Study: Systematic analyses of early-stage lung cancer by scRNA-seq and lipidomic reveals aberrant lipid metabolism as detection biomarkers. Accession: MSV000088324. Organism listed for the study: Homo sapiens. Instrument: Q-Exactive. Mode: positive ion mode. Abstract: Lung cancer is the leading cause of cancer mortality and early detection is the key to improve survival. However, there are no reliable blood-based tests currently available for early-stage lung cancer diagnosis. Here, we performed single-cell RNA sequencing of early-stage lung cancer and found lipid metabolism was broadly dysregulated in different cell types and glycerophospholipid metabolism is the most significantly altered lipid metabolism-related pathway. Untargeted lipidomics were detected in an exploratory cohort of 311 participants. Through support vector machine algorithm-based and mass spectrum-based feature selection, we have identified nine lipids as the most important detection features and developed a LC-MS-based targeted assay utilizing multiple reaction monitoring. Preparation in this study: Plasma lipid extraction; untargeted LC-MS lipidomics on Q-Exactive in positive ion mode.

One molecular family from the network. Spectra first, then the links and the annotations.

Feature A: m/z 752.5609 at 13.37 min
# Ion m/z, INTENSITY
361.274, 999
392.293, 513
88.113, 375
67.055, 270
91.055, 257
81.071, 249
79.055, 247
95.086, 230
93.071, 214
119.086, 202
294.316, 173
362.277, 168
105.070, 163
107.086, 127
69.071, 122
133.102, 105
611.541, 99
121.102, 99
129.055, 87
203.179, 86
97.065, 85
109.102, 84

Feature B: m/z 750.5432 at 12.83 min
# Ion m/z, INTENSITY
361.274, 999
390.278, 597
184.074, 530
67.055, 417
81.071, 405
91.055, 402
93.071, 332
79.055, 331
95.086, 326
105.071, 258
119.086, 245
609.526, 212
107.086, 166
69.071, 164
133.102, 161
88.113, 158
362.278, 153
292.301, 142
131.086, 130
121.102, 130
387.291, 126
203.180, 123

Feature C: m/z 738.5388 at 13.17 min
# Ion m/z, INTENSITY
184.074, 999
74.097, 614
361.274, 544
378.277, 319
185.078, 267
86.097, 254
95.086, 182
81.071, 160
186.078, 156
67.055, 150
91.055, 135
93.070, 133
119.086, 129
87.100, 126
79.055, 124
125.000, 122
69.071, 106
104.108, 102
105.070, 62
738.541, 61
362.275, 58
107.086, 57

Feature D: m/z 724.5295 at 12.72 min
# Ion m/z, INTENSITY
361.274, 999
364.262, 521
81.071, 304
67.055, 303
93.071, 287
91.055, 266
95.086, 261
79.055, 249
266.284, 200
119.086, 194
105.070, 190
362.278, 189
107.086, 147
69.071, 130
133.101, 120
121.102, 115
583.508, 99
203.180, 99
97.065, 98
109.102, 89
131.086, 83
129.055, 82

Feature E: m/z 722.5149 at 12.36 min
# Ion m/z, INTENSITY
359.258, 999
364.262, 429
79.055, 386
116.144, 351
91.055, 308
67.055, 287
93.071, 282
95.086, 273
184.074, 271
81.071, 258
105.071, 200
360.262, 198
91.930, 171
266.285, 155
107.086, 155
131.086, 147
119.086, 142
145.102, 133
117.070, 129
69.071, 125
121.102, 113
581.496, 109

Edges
A - D: 28.031 (+C2H4)
B - D: 26.014 (+C2H2)
D - E: 2.015 (+H2)
B - C: 12.004 (+C)

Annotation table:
D: Lipid PE O-36:5 (C41H74NO7P, [M+H]+); chains and positions are not fixed.
A: Level 3: C43H78NO7P | [M+H]+ | PE O-38:5 or isomer.
B: The ion is C43H77NO7P+. (p = 1.00)
E: Peaks explained: 364.262 C18H39NO4P+, 359.258 C23H35O3+, 116.144 C7H18N+, 79.055 C6H7+. The ion is C41H73NO7P+. (p = 0.96)
C: Assigned ions: 184.074 C5H15NO4P+, 74.097 C4H12N+. ether phosphatidylcholine; PC O-34:5; C42H76NO7P; [M+H]+.
